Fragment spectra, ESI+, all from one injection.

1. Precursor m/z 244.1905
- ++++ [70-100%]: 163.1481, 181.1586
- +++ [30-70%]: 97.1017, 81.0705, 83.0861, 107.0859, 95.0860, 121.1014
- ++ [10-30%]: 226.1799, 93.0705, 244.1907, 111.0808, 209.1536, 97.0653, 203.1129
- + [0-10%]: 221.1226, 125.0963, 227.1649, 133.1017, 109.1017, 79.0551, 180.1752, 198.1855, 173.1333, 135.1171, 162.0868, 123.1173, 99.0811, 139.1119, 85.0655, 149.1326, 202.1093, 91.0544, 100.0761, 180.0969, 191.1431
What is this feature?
The ion is C13H26NO3+. Estimated probability 1.00. Observed at 680 s.
Fragment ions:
- m/z 244.1907 C13H26NO3+ (precursor)
- m/z 227.1649 C13H23O3+ (NH3 lost)
- m/z 226.1799 C13H24NO2+ (H2O lost)
- m/z 209.1536 C13H21O2+ (H2O + NH3 lost)
- m/z 198.1855 C12H24NO+ (CH2O2 lost)
- m/z 181.1586 C12H21O+ (CH5NO2 lost)
- m/z 180.1752 C12H22N+ (CH2O2 + H2O lost)
- m/z 173.1333 C13H17+ (H9NO3 lost)
- m/z 163.1481 C12H19+ (CH7NO3 lost)
- m/z 149.1326 C11H17+ (C2H9NO3 lost)
- m/z 139.1119 C9H15O+
- m/z 135.1171 C10H15+
- m/z 133.1017 C10H13+
- m/z 125.0963 C8H13O+
- m/z 123.1173 C9H15+
- m/z 121.1014 C9H13+
- m/z 111.0808 C7H11O+
- m/z 109.1017 C8H13+
- m/z 107.0859 C8H11+
- m/z 99.0811 C6H11O+
- m/z 97.1017 C7H13+
- m/z 97.0653 C6H9O+
- m/z 95.0860 C7H11+
- m/z 93.0705 C7H9+
- m/z 91.0544 C7H7+
- m/z 85.0655 C5H9O+
- m/z 83.0861 C6H11+
- m/z 81.0705 C6H9+
- m/z 79.0551 C6H7+

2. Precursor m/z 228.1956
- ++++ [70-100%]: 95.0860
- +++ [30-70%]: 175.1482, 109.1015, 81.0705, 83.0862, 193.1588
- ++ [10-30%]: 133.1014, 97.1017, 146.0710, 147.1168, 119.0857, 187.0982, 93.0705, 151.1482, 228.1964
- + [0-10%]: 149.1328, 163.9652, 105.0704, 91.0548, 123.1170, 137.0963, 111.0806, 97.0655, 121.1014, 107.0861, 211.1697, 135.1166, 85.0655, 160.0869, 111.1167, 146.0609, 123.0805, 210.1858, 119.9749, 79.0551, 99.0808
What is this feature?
The ion is C13H26NO2+. Estimated probability 1.00. Observed at 681 s.
Fragment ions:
- m/z 228.1964 C13H26NO2+ (precursor)
- m/z 211.1697 C13H23O2+ (NH3 lost)
- m/z 193.1588 C13H21O+ (H2O + NH3 lost)
- m/z 175.1482 C13H19+ (2 H2O + NH3 lost)
- m/z 151.1482 C11H19+ (C2H7NO2 lost)
- m/z 149.1328 C11H17+ (C2H9NO2 lost)
- m/z 147.1168 C11H15+ (C2H11NO2 lost)
- m/z 135.1166 C10H15+ (C3H11NO2 lost)
- m/z 133.1014 C10H13+ (C3H13NO2 lost)
- m/z 123.1170 C9H15+
- m/z 121.1014 C9H13+
- m/z 119.0857 C9H11+
- m/z 111.1167 C8H15+
- m/z 111.0806 C7H11O+
- m/z 109.1015 C8H13+
- m/z 107.0861 C8H11+
- m/z 105.0704 C8H9+
- m/z 97.1017 C7H13+
- m/z 97.0655 C6H9O+
- m/z 95.0860 C7H11+
- m/z 93.0705 C7H9+
- m/z 91.0548 C7H7+
- m/z 85.0655 C5H9O+
- m/z 83.0862 C6H11+
- m/z 81.0705 C6H9+

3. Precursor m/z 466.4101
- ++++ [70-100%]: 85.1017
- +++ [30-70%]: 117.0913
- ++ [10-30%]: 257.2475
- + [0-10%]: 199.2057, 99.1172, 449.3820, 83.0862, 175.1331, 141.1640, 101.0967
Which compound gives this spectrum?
C25H56NO6+; most likely C25H52O6 as [M+NH4]+. No structure assigned. Class: Organooxygen compounds. Estimated probability 0.97. Observed at 683 s.
Fragment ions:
- m/z 199.2057 C13H27O+
- m/z 175.1331 C9H19O3+
- m/z 141.1640 C10H21+
- m/z 117.0913 C6H13O2+
- m/z 99.1172 C7H15+
- m/z 85.1017 C6H13+
- m/z 83.0862 C6H11+
Chance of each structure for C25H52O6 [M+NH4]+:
- CCCCCCCCCCOCC(C)OCC(C)OCC(C)OCC(C)OCC(C)O (in silico), p=0.19
- CCCCCCCCCCOC(C)COC(C)COC(C)COC(C)COC(C)CO, p=0.04
- none of these, p=0.77

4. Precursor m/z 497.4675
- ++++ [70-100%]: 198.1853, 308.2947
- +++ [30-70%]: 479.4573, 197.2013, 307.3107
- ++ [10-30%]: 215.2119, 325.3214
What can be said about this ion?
C30H61N2O3+; most likely C30H60N2O3 as [M+H]+. No structure assigned. Class: Fatty Acyls. Estimated probability 0.98. Observed at 683 s.
Fragment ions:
- m/z 479.4573 C30H59N2O2+ (H2O lost)
- m/z 325.3214 C20H41N2O+
- m/z 307.3107 C20H39N2+
- m/z 215.2119 C12H27N2O+
- m/z 198.1853 C12H24NO+
- m/z 197.2013 C12H25N2+
Chance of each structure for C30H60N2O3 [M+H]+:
- N-[2-(decanoylamino)ethyl]-12-hydroxyoctadecanamide, CCCCCCCCCC(=O)NCCNC(=O)CCCCCCCCCCC(O)CCCCCC, p=0.48
- none of these, p=0.52

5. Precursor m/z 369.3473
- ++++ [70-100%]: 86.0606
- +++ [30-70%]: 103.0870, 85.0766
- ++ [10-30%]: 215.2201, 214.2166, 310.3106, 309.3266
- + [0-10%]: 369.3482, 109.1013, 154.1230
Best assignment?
C22H45N2O2+; most likely C22H44N2O2 as [M+H]+. No structure assigned. Estimated probability 0.95. Observed at 683 s.
Fragment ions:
- m/z 369.3482 C22H45N2O2+ (precursor)
- m/z 310.3106 C20H40NO+ (C2H5NO lost)
- m/z 309.3266 C20H41N2+ (C2H4O2 lost)
- m/z 214.2166 C13H28NO+
- m/z 109.1013 C8H13+
- m/z 103.0870 C4H11N2O+
- m/z 86.0606 C4H8NO+
- m/z 85.0766 C4H9N2+
Chance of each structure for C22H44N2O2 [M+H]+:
- CCCCCCCCCCCCCCCCCC(=O)NCCNC(C)=O (in silico), p=0.17
- none of these, p=0.83

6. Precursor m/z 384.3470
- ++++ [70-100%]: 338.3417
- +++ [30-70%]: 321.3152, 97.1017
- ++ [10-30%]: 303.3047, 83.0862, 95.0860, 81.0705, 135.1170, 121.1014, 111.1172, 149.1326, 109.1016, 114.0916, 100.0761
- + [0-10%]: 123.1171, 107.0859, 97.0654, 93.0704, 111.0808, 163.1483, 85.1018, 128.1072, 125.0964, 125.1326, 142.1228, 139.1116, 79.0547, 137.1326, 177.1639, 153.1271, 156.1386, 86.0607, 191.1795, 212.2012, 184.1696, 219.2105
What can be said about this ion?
C23H46NO3+; most likely C23H45NO3 as [M+H]+. No structure assigned. Estimated probability 0.98. Observed at 684 s.
Fragment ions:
- m/z 338.3417 C22H44NO+ (CH2O2 lost)
- m/z 321.3152 C22H41O+ (CH5NO2 lost)
- m/z 303.3047 C22H39+ (CH7NO3 lost)
- m/z 163.1483 C12H19+
- m/z 149.1326 C11H17+
- m/z 142.1228 C8H16NO+
- m/z 139.1116 C9H15O+
- m/z 137.1326 C10H17+
- m/z 135.1170 C10H15+
- m/z 128.1072 C7H14NO+
- m/z 125.1326 C9H17+
- m/z 125.0964 C8H13O+
- m/z 123.1171 C9H15+
- m/z 121.1014 C9H13+
- m/z 114.0916 C6H12NO+
- m/z 111.1172 C8H15+
- m/z 111.0808 C7H11O+
- m/z 109.1016 C8H13+
- m/z 107.0859 C8H11+
- m/z 100.0761 C5H10NO+
- m/z 97.1017 C7H13+
- m/z 97.0654 C6H9O+
- m/z 95.0860 C7H11+
- m/z 93.0704 C7H9+
- m/z 85.1018 C6H13+
- m/z 83.0862 C6H11+
- m/z 81.0705 C6H9+
- m/z 79.0547 C6H7+
Chance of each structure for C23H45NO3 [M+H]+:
- 23-amino-23-oxotricosanoic acid, NC(=O)CCCCCCCCCCCCCCCCCCCCCC(=O)O, p=0.14
- none of these, p=0.86

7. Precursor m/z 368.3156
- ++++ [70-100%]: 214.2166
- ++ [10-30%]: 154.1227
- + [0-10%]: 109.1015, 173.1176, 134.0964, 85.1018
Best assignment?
The ion is C22H42NO3+. Class: Fatty Acyls. Estimated probability 0.98. Observed at 684 s.
Fragment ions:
- m/z 214.2166 C13H28NO+
- m/z 173.1176 C9H17O3+
- m/z 154.1227 C9H16NO+
- m/z 109.1015 C8H13+

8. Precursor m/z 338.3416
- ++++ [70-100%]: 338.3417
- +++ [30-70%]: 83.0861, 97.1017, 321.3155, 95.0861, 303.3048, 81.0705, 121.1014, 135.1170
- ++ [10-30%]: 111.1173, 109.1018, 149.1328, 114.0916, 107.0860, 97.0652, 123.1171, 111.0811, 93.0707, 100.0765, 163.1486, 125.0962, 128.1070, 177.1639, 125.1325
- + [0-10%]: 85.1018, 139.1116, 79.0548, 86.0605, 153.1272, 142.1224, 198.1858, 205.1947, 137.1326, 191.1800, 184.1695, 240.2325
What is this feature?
The ion is C22H44NO+. Class: Fatty Acyls. Estimated probability 1.00. Observed at 685 s.
Fragment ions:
- m/z 338.3417 C22H44NO+ (precursor)
- m/z 321.3155 C22H41O+ (NH3 lost)
- m/z 303.3048 C22H39+ (H2O + NH3 lost)
- m/z 240.2325 C15H30NO+ (C7H14 lost)
- m/z 198.1858 C12H24NO+
- m/z 184.1695 C11H22NO+
- m/z 177.1639 C13H21+
- m/z 163.1486 C12H19+
- m/z 153.1272 C10H17O+
- m/z 149.1328 C11H17+
- m/z 142.1224 C8H16NO+
- m/z 139.1116 C9H15O+
- m/z 137.1326 C10H17+
- m/z 135.1170 C10H15+
- m/z 128.1070 C7H14NO+
- m/z 125.1325 C9H17+
- m/z 125.0962 C8H13O+
- m/z 123.1171 C9H15+
- m/z 121.1014 C9H13+
- m/z 114.0916 C6H12NO+
- m/z 111.1173 C8H15+
- m/z 111.0811 C7H11O+
- m/z 109.1018 C8H13+
- m/z 107.0860 C8H11+
- m/z 100.0765 C5H10NO+
- m/z 97.1017 C7H13+
- m/z 97.0652 C6H9O+
- m/z 95.0861 C7H11+
- m/z 93.0707 C7H9+
- m/z 86.0605 C4H8NO+
- m/z 85.1018 C6H13+
- m/z 83.0861 C6H11+
- m/z 81.0705 C6H9+
- m/z 79.0548 C6H7+

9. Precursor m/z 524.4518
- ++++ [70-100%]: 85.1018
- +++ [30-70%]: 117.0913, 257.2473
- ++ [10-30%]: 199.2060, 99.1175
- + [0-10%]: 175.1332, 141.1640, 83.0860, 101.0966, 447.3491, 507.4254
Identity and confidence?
C28H62NO7+; most likely C28H58O7 as [M+NH4]+. No structure assigned. Class: Organooxygen compounds. Estimated probability 0.97. Observed at 694 s.
Fragment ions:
- m/z 257.2473 C16H33O2+
- m/z 199.2060 C13H27O+
- m/z 175.1332 C9H19O3+
- m/z 141.1640 C10H21+
- m/z 117.0913 C6H13O2+
- m/z 101.0966 C6H13O+
- m/z 99.1175 C7H15+
- m/z 85.1018 C6H13+
- m/z 83.0860 C6H11+
Chance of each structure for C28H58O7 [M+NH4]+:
- CCCCCCCCCCOCC(C)OCC(C)OCC(C)OCC(C)OCC(C)OCC(C)O (in silico), p=0.22
- none of these, p=0.78

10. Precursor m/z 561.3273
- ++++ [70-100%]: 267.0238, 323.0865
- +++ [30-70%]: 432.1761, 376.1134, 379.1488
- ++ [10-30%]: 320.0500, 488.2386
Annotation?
Unknown. Observed at 700 s.

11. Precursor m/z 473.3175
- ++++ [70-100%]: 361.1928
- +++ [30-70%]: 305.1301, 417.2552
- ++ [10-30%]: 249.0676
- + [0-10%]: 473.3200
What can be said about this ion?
C29H46O3P+; most likely C29H45O3P as [M+H]+. No structure assigned. Class: Benzene and substituted derivatives. Estimated probability 0.92. Observed at 705 s.
Fragment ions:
- m/z 473.3200 C29H46O3P+ (precursor)
- m/z 361.1928 C21H30O3P+
- m/z 305.1301 C17H22O3P+
- m/z 249.0676 C13H14O3P+
Chance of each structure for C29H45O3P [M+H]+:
- CC(C)(C)c1ccc(OP(C)(=O)Oc2ccc(C(C)(C)C)cc2C(C)(C)C)c(C(C)(C)C)c1, p=0.25
- bis(2,4-ditert-butylphenyl) methyl phosphite, COP(Oc1ccc(C(C)(C)C)cc1C(C)(C)C)Oc1ccc(C(C)(C)C)cc1C(C)(C)C, p=0.14
- Cc1cc(C(C)(C)C)c(OP(O)Oc2ccc(C(C)(C)C)cc2C(C)(C)C)c(C(C)(C)C)c1, p=0.11
- none of these, p=0.50

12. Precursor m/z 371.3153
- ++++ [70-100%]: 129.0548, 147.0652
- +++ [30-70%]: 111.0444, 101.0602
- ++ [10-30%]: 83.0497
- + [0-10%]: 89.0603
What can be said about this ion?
[M+H]+ of C22H42O4. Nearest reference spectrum Di(2-ethylhexyl) adipate, CCCCC(CC)COC(=O)CCCCC(=O)OCC(CC)CCCC; the fit is partial, so an isomer is as likely. Compound class: Fatty Acyls. Observed at 706 s.
Fragment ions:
- m/z 147.0652 C6H11O4+
- m/z 129.0548 C6H9O3+
- m/z 111.0444 C6H7O2+
- m/z 101.0602 C5H9O2+
- m/z 83.0497 C5H7O+

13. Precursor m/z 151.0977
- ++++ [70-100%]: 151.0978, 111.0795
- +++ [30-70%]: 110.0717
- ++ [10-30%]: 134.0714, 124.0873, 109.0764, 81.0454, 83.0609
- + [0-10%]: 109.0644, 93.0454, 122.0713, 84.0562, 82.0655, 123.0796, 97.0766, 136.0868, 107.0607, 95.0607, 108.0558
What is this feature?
The ion is C7H11N4+. Estimated probability 0.99. Observed at 706 s.
Fragment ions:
- m/z 151.0978 C7H11N4+ (precursor)
- m/z 134.0714 C7H8N3+ (NH3 lost)
- m/z 124.0873 C6H10N3+ (HCN lost)
- m/z 122.0713 C6H8N3+ (CH3N lost)
- m/z 110.0717 C5H8N3+ (C2H3N lost)
- m/z 109.0764 C6H9N2+ (CH2N2 lost)
- m/z 107.0607 C6H7N2+ (CH4N2 lost)
- m/z 97.0766 C5H9N2+ (C2H2N2 lost)
- m/z 93.0454 C5H5N2+ (C2H6N2 lost)
- m/z 84.0562 C3H6N3+ (C4H5N lost)
- m/z 83.0609 C4H7N2+ (C3H4N2 lost)
- m/z 82.0655 C5H8N+ (C2H3N3 lost)
- m/z 81.0454 C4H5N2+ (C3H6N2 lost)

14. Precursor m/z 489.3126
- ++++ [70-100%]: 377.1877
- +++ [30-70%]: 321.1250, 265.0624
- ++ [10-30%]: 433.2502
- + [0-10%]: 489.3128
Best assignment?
C29H46O4P+; most likely C29H45O4P as [M+H]+. No structure assigned. Class: Organic phosphoric acids and derivatives. Estimated probability 0.95. Observed at 709 s.
Fragment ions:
- m/z 489.3128 C29H46O4P+ (precursor)
- m/z 433.2502 C25H38O4P+ (C4H8 lost)
- m/z 377.1877 C21H30O4P+
- m/z 321.1250 C17H22O4P+
- m/z 265.0624 C13H14O4P+
Chance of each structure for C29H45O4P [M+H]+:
- bis(2,4-ditert-butylphenyl) methyl phosphate, COP(=O)(Oc1ccc(C(C)(C)C)cc1C(C)(C)C)Oc1ccc(C(C)(C)C)cc1C(C)(C)C, p=0.30
- Cc1cc(C(C)(C)C)c(OP(=O)(O)Oc2ccc(C(C)(C)C)cc2C(C)(C)C)c(C(C)(C)C)c1 (in silico), p=0.08
- none of these, p=0.62

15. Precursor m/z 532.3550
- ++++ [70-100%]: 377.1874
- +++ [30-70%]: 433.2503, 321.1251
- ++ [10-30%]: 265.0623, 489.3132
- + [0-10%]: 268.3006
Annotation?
No confident match or formula. Observed at 709 s.

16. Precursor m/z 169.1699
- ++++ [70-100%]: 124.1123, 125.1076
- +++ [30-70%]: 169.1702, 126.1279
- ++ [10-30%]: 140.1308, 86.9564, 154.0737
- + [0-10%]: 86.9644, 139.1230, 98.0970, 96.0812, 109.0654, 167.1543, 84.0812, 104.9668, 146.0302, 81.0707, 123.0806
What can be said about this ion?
C10H21N2+; most likely C10H20N2 as [M+H]+. No structure assigned. Estimated probability 0.91. Observed at 795 s.
Fragment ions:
- m/z 169.1702 C10H21N2+ (precursor)
- m/z 139.1230 C8H15N2+ (C2H6 lost)
- m/z 126.1279 C8H16N+ (C2H5N lost)
- m/z 125.1076 C7H13N2+ (C3H8 lost)
- m/z 124.1123 C8H14N+ (C2H7N lost)
- m/z 98.0970 C6H12N+ (C4H9N lost)
- m/z 96.0812 C6H10N+ (C4H11N lost)
- m/z 84.0812 C5H10N+ (C5H11N lost)
- m/z 81.0707 C6H9+ (C4H12N2 lost)

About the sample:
Source given for the study: environmental samples
Mass spectrometer: Q Exactive
Study design: Marine sediment was sampled with XAD resin used for in situ extraction of metabolites, and analysed by LC-MS/MS. Runs include sediment extracts, blanks, process controls and a QC.
Preparation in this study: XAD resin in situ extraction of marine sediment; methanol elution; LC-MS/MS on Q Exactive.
Extract: XAD resin in situ extraction
Material: marine sediment
Data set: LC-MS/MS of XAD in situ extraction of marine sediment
